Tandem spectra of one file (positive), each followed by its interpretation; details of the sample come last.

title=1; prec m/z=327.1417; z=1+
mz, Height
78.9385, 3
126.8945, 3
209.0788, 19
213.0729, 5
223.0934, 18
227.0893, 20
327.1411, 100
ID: Ion C14H24NaO7+, likely [M+Na]+ of C14H24O7; structure open. Estimated probability 0.97. It comes off at 214 s.
Peaks:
209.0788 = C9H14NaO4+
213.0729 = C8H14NaO5+
223.0934 = C10H16NaO4+
227.0893 = C9H16NaO5+
327.1411 = C14H24NaO7+ precursor

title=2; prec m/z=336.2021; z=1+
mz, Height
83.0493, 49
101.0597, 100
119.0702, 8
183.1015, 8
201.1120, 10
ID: Ion C15H30NO7+, likely [M+NH4]+ of C15H26O7; structure open. Estimated probability 0.99. It comes off at 215 s.
Peaks:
83.0493 = C5H7O+
101.0597 = C5H9O2+
119.0702 = C5H11O3+
183.1015 = C10H15O3+
201.1120 = C10H17O4+

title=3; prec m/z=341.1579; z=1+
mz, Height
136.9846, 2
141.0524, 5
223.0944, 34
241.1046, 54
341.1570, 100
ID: Ion C15H26NaO7+, likely [M+Na]+ of C15H26O7; structure open. Estimated probability 0.97. It comes off at 215 s.
Peaks:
136.9846 = C4H2NaO4+
141.0524 = C5H10NaO3+
223.0944 = C10H16NaO4+
241.1046 = C10H18NaO5+
341.1570 = C15H26NaO7+ precursor

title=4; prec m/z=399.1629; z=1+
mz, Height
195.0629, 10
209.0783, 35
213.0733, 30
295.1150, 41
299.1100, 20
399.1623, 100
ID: Ion C17H28NaO9+, likely [M+Na]+ of C17H28O9; structure open. Likely class: Carboxylic acids and derivatives. Estimated probability 0.99. It comes off at 217 s.
Structure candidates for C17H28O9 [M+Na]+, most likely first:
COC(=O)CC(C)OC(=O)CC(C)OC(=O)CC(C)OC(=O)CC(C)O (in silico) 20%
something else 80%
Peaks:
195.0629 = C8H12NaO4+
209.0783 = C9H14NaO4+
213.0733 = C8H14NaO5+
295.1150 = C13H20NaO6+
299.1100 = C12H20NaO7+
399.1623 = C17H28NaO9+ precursor

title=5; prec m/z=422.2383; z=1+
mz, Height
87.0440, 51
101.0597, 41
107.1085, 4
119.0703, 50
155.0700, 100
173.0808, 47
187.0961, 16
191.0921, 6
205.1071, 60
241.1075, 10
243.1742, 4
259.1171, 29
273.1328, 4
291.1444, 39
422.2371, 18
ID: Ion C19H36NO9+, likely [M+NH4]+ of C19H32O9; structure open. Likely class: Carboxylic acids and derivatives. Estimated probability 0.94. It comes off at 218 s.
Peaks:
87.0440 = C4H7O2+
101.0597 = C5H9O2+
119.0703 = C5H11O3+
155.0700 = C8H11O3+
173.0808 = C8H13O4+
187.0961 = C9H15O4+
191.0921 = C8H15O5+
205.1071 = C9H17O5+
243.1742 = C17H23O+
259.1171 = C12H19O6+
273.1328 = C13H21O6+
291.1444 = C13H23O7+
422.2371 = C19H36NO9+ precursor

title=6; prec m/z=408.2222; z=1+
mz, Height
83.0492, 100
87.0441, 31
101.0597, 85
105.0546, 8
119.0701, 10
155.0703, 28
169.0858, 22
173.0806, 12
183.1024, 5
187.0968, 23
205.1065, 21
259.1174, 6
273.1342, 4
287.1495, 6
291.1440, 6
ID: Ion C18H34NO9+, likely [M+NH4]+ of C18H30O9; structure open. Likely class: Carboxylic acids and derivatives. Estimated probability 0.97. It comes off at 219 s.
Peaks:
83.0492 = C5H7O+
87.0441 = C4H7O2+
101.0597 = C5H9O2+
105.0546 = C4H9O3+
119.0701 = C5H11O3+
155.0703 = C8H11O3+
169.0858 = C9H13O3+
173.0806 = C8H13O4+
183.1024 = C10H15O3+
187.0968 = C9H15O4+
205.1065 = C9H17O5+
259.1174 = C12H19O6+
273.1342 = C13H21O6+
287.1495 = C14H23O6+
291.1440 = C13H23O7+

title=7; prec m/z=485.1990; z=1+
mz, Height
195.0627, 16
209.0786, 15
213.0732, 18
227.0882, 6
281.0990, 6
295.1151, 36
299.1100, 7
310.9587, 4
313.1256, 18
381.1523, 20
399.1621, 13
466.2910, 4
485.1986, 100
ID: Ion C21H34NaO11+, likely [M+Na]+ of C21H34O11; structure open. Likely class: Carboxylic acids and derivatives. Estimated probability 1.00. It comes off at 225 s.
Structure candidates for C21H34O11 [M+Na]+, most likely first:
COC(=O)CC(C)OC(=O)CC(C)OC(=O)CC(C)OC(=O)CC(C)OC(=O)CC(C)O (in silico) 20%
something else 80%
Peaks:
195.0627 = C8H12NaO4+
209.0786 = C9H14NaO4+
213.0732 = C8H14NaO5+
227.0882 = C9H16NaO5+
281.0990 = C12H18NaO6+
295.1151 = C13H20NaO6+
299.1100 = C12H20NaO7+
313.1256 = C13H22NaO7+
399.1621 = C17H28NaO9+
485.1986 = C21H34NaO11+ precursor

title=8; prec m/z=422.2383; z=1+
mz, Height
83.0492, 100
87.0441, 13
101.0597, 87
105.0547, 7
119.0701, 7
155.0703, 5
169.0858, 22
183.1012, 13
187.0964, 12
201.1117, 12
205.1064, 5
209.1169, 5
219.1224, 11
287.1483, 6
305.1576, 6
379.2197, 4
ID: Ion C19H36NO9+, likely [M+NH4]+ of C19H32O9; structure open. Estimated probability 0.98. It comes off at 232 s.
Peaks:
83.0492 = C5H7O+
87.0441 = C4H7O2+
101.0597 = C5H9O2+
105.0547 = C4H9O3+
119.0701 = C5H11O3+
155.0703 = C8H11O3+
169.0858 = C9H13O3+
183.1012 = C10H15O3+
187.0964 = C9H15O4+
201.1117 = C10H17O4+
205.1064 = C9H17O5+
209.1169 = C12H17O3+
219.1224 = C10H19O5+
287.1483 = C14H23O6+

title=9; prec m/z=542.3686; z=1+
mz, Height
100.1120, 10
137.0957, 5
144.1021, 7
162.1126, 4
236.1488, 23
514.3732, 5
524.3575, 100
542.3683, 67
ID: Best ion formula, uncertain: C29H52NO8+. Estimated probability 0.63. It comes off at 238 s.
Peaks:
100.1120 = C6H14N+
137.0957 = C9H13O+
144.1021 = C7H14NO2+
162.1126 = C7H16NO3+
236.1488 = C10H22NO5+
514.3732 = C28H52NO7+
524.3575 = C29H50NO7+
542.3683 = C29H52NO8+ precursor

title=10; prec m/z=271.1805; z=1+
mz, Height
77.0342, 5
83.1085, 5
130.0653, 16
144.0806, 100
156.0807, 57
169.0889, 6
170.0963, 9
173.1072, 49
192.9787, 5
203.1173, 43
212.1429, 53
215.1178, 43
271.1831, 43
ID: Ion C17H23N2O+, likely [M+H]+ of C17H22N2O; structure open. Likely class: Indoles and derivatives. Estimated probability 0.99. It comes off at 259 s.
Structure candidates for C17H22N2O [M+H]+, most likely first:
N-[2-[2-(3-methylbut-2-enyl)-1H-indol-3-yl]ethyl]acetamide, CC(=O)NCCc1c(CC=C(C)C)[nH]c2ccccc12 17%
Brocaeloid C, C=CC(C)(C)c1[nH]c2ccccc2c1CCNC(C)=O 5%
something else 78%
Peaks:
130.0653 = C9H8N+
144.0806 = C10H10N+
156.0807 = C11H10N+
170.0963 = C12H12N+
173.1072 = C11H13N2+
203.1173 = C12H15N2O+
212.1429 = C15H18N+
215.1178 = C13H15N2O+
271.1831 = C17H23N2O+ precursor

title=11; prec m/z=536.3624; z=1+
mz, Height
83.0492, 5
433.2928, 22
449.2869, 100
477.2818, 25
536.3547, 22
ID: No annotation. It comes off at 265 s.

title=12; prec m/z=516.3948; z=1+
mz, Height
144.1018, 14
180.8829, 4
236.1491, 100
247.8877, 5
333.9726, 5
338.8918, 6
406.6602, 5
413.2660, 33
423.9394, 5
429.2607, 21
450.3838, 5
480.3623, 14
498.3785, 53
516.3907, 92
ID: Not annotated. It comes off at 277 s.

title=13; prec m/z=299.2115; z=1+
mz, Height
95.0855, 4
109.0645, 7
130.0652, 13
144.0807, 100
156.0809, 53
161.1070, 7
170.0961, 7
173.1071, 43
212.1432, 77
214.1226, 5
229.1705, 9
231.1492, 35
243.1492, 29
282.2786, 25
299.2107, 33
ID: Ion C19H27N2O+, likely [M+H]+ of C19H26N2O; structure open. Likely class: Indoles and derivatives. Estimated probability 0.99. It comes off at 290 s.
Peaks:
95.0855 = C7H11+
109.0645 = C7H9O+
130.0652 = C9H8N+
144.0807 = C10H10N+
156.0809 = C11H10N+
161.1070 = C10H13N2+
170.0961 = C12H12N+
173.1071 = C11H13N2+
212.1432 = C15H18N+
214.1226 = C14H16NO+
229.1705 = C15H21N2+
231.1492 = C14H19N2O+
243.1492 = C15H19N2O+
299.2107 = C19H27N2O+ precursor

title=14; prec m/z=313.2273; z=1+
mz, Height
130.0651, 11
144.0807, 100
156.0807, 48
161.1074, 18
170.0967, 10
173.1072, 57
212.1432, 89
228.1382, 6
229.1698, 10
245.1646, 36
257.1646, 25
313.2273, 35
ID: Ion C20H29N2O+, likely [M+H]+ of C20H28N2O; structure open. Estimated probability 0.98. It comes off at 307 s.
Peaks:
130.0651 = C9H8N+
144.0807 = C10H10N+
156.0807 = C11H10N+
161.1074 = C10H13N2+
170.0967 = C12H12N+
173.1072 = C11H13N2+
212.1432 = C15H18N+
228.1382 = C15H18NO+
229.1698 = C15H21N2+
245.1646 = C15H21N2O+
257.1646 = C16H21N2O+
313.2273 = C20H29N2O+ precursor

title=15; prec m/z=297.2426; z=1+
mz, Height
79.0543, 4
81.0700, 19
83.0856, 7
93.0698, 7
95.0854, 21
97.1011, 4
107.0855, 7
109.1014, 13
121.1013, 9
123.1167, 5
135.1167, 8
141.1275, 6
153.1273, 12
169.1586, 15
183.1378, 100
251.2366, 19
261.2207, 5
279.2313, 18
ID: Ion formula C18H33O3+; adduct and structure open. Estimated probability 0.99. It comes off at 336 s.
Peaks:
79.0543 = C6H7+
81.0700 = C6H9+
83.0856 = C6H11+
93.0698 = C7H9+
95.0854 = C7H11+
97.1011 = C7H13+
107.0855 = C8H11+
109.1014 = C8H13+
121.1013 = C9H13+
123.1167 = C9H15+
135.1167 = C10H15+
141.1275 = C9H17O+
153.1273 = C10H17O+
169.1586 = C11H21O+
183.1378 = C11H19O2+
251.2366 = C17H31O+
261.2207 = C18H29O+
279.2313 = C18H31O2+

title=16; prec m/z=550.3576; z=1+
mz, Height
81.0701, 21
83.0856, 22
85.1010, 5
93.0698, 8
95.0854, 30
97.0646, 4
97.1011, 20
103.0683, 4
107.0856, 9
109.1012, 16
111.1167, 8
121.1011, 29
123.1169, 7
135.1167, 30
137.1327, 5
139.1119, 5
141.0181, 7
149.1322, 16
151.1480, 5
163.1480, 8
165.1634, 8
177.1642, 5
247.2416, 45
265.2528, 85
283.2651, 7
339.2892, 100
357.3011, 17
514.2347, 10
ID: Ion C27H52NO10+, likely [M+NH4]+ of C27H48O10; structure open. Estimated probability 0.99. It comes off at 338 s.
Structure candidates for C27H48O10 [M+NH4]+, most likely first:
CCCCCCCCC=CCCCCCCCC(=O)OCC(O)COC1OC(C(=O)O)C(O)C(O)C1O (in silico) 6%
CCCCCCCCC=CCCCCCCCC(=O)OCC(CO)OC1OC(C(=O)O)C(O)C(O)C1O (in silico) 6%
something else 88%
Peaks:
81.0701 = C6H9+
83.0856 = C6H11+
85.1010 = C6H13+
93.0698 = C7H9+
95.0854 = C7H11+
97.0646 = C6H9O+
97.1011 = C7H13+
107.0856 = C8H11+
109.1012 = C8H13+
111.1167 = C8H15+
121.1011 = C9H13+
123.1169 = C9H15+
135.1167 = C10H15+
137.1327 = C10H17+
139.1119 = C9H15O+
141.0181 = C6H5O4+
149.1322 = C11H17+
151.1480 = C11H19+
163.1480 = C12H19+
165.1634 = C12H21+
177.1642 = C13H21+
247.2416 = C18H31+
265.2528 = C18H33O+
339.2892 = C21H39O3+
357.3011 = C21H41O4+

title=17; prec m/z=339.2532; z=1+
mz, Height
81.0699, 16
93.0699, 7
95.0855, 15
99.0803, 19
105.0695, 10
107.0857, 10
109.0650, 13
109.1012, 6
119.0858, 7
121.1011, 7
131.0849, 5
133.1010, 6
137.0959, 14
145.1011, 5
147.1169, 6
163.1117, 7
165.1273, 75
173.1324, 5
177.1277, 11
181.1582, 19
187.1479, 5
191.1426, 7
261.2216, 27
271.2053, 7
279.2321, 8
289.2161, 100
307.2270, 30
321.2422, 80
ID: Ion formula C20H35O4+; adduct and structure open. Estimated probability 1.00. It comes off at 347 s.
Peaks:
81.0699 = C6H9+
93.0699 = C7H9+
95.0855 = C7H11+
99.0803 = C6H11O+
105.0695 = C8H9+
107.0857 = C8H11+
109.0650 = C7H9O+
109.1012 = C8H13+
119.0858 = C9H11+
121.1011 = C9H13+
131.0849 = C10H11+
133.1010 = C10H13+
137.0959 = C9H13O+
145.1011 = C11H13+
147.1169 = C11H15+
163.1117 = C11H15O+
165.1273 = C11H17O+
173.1324 = C13H17+
177.1277 = C12H17O+
181.1582 = C12H21O+
191.1426 = C13H19O+
261.2216 = C18H29O+
271.2053 = C19H27O+
279.2321 = C18H31O2+
289.2161 = C19H29O2+
307.2270 = C19H31O3+
321.2422 = C20H33O3+

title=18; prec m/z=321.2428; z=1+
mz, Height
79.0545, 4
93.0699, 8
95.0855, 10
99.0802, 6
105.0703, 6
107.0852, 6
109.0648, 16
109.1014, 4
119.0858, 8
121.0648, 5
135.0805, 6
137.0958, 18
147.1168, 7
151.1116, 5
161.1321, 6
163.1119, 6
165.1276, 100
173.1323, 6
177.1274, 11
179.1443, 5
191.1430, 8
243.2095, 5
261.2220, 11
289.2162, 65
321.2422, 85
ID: Ion formula C20H33O3+; adduct and structure open. Estimated probability 0.92. It comes off at 347 s.
Peaks:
79.0545 = C6H7+
93.0699 = C7H9+
95.0855 = C7H11+
99.0802 = C6H11O+
105.0703 = C8H9+
107.0852 = C8H11+
109.0648 = C7H9O+
109.1014 = C8H13+
119.0858 = C9H11+
121.0648 = C8H9O+
135.0805 = C9H11O+
137.0958 = C9H13O+
147.1168 = C11H15+
151.1116 = C10H15O+
161.1321 = C12H17+
163.1119 = C11H15O+
165.1276 = C11H17O+
173.1323 = C13H17+
177.1274 = C12H17O+
191.1430 = C13H19O+
243.2095 = C18H27+
261.2220 = C18H29O+
289.2162 = C19H29O2+
321.2422 = C20H33O3+ precursor

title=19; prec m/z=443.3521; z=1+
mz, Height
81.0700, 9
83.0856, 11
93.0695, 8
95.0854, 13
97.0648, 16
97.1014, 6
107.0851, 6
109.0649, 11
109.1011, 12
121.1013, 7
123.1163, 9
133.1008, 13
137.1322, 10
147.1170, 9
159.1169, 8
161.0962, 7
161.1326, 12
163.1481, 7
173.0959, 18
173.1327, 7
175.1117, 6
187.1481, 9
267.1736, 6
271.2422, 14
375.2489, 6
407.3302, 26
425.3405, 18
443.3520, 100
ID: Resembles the [M+H-H2O]+ spectrum of cholestan-6-oxo-3,5-diol (LMST01010126) (CC(C)CCCC(C)C1CCC2C3CC(=O)C4(O)CC(O)CCC4(C)C3CCC12C, m/z 401.3414); the precursor differs by +C2H2O. Ion formula C29H47O3+. The link is tentative. It comes off at 348 s.
Peaks:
81.0700 = C6H9+
83.0856 = C6H11+
93.0695 = C7H9+
95.0854 = C7H11+
97.0648 = C6H9O+
97.1014 = C7H13+
107.0851 = C8H11+
109.0649 = C7H9O+
109.1011 = C8H13+
121.1013 = C9H13+
123.1163 = C9H15+
133.1008 = C10H13+
147.1170 = C11H15+
159.1169 = C12H15+
161.0962 = C11H13O+
161.1326 = C12H17+
163.1481 = C12H19+
173.0959 = C12H13O+
173.1327 = C13H17+
175.1117 = C12H15O+
187.1481 = C14H19+
407.3302 = C29H43O+
425.3405 = C29H45O2+
443.3520 = C29H47O3+ precursor

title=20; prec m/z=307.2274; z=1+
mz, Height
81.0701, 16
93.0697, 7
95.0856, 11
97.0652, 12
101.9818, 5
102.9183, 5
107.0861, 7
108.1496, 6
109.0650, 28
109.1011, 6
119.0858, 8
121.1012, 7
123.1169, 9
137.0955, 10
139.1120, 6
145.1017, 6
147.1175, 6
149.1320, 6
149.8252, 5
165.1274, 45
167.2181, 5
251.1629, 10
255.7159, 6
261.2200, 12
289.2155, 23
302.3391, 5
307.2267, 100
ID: Ion formula C19H31O3+; adduct and structure open. Estimated probability 0.99. It comes off at 349 s.
Peaks:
81.0701 = C6H9+
93.0697 = C7H9+
95.0856 = C7H11+
97.0652 = C6H9O+
107.0861 = C8H11+
109.0650 = C7H9O+
109.1011 = C8H13+
119.0858 = C9H11+
121.1012 = C9H13+
123.1169 = C9H15+
137.0955 = C9H13O+
139.1120 = C9H15O+
145.1017 = C11H13+
147.1175 = C11H15+
149.1320 = C11H17+
165.1274 = C11H17O+
251.1629 = C15H23O3+
261.2200 = C18H29O+
289.2155 = C19H29O2+
307.2267 = C19H31O3+ precursor

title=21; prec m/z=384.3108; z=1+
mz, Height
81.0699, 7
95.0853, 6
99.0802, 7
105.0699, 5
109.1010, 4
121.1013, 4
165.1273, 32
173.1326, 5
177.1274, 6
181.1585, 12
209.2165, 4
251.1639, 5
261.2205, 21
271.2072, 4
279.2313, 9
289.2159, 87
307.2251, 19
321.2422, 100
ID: Ion C22H42NO4+, likely [M+NH4]+ of C22H38O4; structure open. Estimated probability 0.95. It comes off at 354 s.
Peaks:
81.0699 = C6H9+
95.0853 = C7H11+
99.0802 = C6H11O+
105.0699 = C8H9+
109.1010 = C8H13+
121.1013 = C9H13+
165.1273 = C11H17O+
173.1326 = C13H17+
177.1274 = C12H17O+
181.1585 = C12H21O+
279.2313 = C18H31O2+
289.2159 = C19H29O2+
307.2251 = C19H31O3+
321.2422 = C20H33O3+

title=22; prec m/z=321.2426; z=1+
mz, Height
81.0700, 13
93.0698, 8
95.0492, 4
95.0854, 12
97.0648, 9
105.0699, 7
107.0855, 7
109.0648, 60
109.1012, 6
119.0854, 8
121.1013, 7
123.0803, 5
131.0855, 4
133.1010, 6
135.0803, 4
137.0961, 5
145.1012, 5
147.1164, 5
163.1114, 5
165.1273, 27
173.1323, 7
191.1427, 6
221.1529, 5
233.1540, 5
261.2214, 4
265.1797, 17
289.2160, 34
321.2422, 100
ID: Ion C20H33O3+, likely [M+H]+ of C20H32O3; structure open. Estimated probability 0.83. It comes off at 358 s.
Peaks:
81.0700 = C6H9+
93.0698 = C7H9+
95.0492 = C6H7O+
95.0854 = C7H11+
97.0648 = C6H9O+
105.0699 = C8H9+
107.0855 = C8H11+
109.0648 = C7H9O+
109.1012 = C8H13+
119.0854 = C9H11+
121.1013 = C9H13+
123.0803 = C8H11O+
131.0855 = C10H11+
133.1010 = C10H13+
135.0803 = C9H11O+
137.0961 = C9H13O+
145.1012 = C11H13+
147.1164 = C11H15+
163.1114 = C11H15O+
165.1273 = C11H17O+
173.1323 = C13H17+
191.1427 = C13H19O+
221.1529 = C14H21O2+
233.1540 = C15H21O2+
261.2214 = C18H29O+
265.1797 = C16H25O3+
289.2160 = C19H29O2+
321.2422 = C20H33O3+ precursor

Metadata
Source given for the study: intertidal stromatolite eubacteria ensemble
Acquired on: Q Exactive
Study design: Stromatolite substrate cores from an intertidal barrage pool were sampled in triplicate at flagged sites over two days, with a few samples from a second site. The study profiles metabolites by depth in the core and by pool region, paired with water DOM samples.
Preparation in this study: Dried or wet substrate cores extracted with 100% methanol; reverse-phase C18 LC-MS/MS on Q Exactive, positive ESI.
Material: stromatolite substrate core
Extract: methanol (100%)
Core depth: top
Method: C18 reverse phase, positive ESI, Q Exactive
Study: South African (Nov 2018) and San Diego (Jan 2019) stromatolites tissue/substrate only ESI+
